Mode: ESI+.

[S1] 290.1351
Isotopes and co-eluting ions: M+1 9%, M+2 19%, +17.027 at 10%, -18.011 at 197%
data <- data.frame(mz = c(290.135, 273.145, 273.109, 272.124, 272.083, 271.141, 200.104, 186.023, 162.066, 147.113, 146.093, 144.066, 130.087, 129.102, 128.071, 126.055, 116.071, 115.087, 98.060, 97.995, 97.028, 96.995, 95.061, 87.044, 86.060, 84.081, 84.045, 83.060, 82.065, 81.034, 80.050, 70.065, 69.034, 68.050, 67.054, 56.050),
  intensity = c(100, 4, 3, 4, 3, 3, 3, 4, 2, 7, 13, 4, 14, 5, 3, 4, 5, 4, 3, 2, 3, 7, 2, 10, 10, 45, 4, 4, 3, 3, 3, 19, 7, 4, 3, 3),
  ion = c("precursor", NA, "C11H17N2O6+ loss of NH3", "C11H18N3O5+ loss of H2O", NA, NA, "C8H14N3O3+ loss of C3H6O3", NA, "C8H8N3O+", "C6H15N2O2+", "C5H12N3O2+", "C6H10NO3+", "C6H12NO2+", "C6H13N2O+", "C6H10NO2+", "C6H8NO2+", "C5H10NO2+", "C5H11N2O+", "C5H8NO+", NA, "C5H5O2+", NA, "C5H7N2+", "C4H7O2+", "C4H8NO+", "C5H10N+", "C4H6NO+", "C4H7N2+", "C5H8N+", "C5H5O+", "C5H6N+", "C4H8N+", "C4H5O+", "C4H6N+", "C5H7+", "C3H6N+"))
ID: Composition C11H20N3O6+; not identified further. (p = 0.95). Retention time: 14.9 min. CE 53.

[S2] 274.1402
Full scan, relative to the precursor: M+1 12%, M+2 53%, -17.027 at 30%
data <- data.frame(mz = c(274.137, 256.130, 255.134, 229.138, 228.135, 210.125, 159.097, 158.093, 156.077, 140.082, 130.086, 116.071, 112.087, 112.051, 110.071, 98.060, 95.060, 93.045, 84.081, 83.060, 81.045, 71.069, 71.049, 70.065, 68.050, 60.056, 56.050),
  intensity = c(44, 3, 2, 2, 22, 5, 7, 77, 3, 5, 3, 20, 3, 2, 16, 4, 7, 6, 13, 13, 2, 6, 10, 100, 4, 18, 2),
  ion = c("precursor", NA, NA, NA, "C10H18N3O3+ loss of CH2O2", NA, NA, "C6H12N3O2+", NA, "C6H10N3O+", NA, "C5H10NO2+", NA, NA, "C5H8N3+", NA, "C5H7N2+", "C5H5N2+", "C5H10N+", "C4H7N2+", NA, NA, "C4H7O+", "C4H8N+", NA, NA, NA))
ID: Ion C11H20N3O5+, likely [M+H]+ of C11H19N3O5; structure open. (p = 0.92). Retention time: 14.8 min. CE 53.

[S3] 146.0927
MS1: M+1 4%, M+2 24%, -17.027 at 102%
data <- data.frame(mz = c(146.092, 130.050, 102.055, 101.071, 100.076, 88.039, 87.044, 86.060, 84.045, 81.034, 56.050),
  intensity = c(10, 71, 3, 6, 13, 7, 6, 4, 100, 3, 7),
  ion = c("precursor", NA, NA, "C4H9N2O+ loss of CH3NO", NA, "C3H6NO2+ loss of C2H6N2", "C4H7O2+ loss of CH5N3", "C4H8NO+ loss of CH4N2O", "C4H6NO+ loss of CH6N2O", NA, "C3H6N+ loss of C2H6N2O2"))
ID: Composition C5H12N3O2+; not identified further. Likely class: Carboxylic acids and derivatives. (p = 1.00). Retention time: 14.9 min. CE 53.

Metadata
Organism listed for the study: Mus musculus
Mass spectrometer: Thermo Q Exactive Orbitrap
Study design: Germ-free NOD mice were colonized with stool microbiota from human trial participants who did or did not respond to short-chain fatty acid biotherapy. Stool metabolomes of the pups were compared between mice receiving responder and non-responder microbiota.
Preparation in this study: Stool homogenized in 50% acetonitrile, extracted with cold methanol containing labelled internal standards; 10 uL injected on HILIC (ZIC-pHILIC) LC-MS, Q Exactive Orbitrap, full scan with polarity switching, 85-1275 m/z; IDEOM processing.
This injection: chromatography: HILIC; Merck SeQuant ZIC-pHILIC (150 x 2.1mm,5um); material: Feces
Study: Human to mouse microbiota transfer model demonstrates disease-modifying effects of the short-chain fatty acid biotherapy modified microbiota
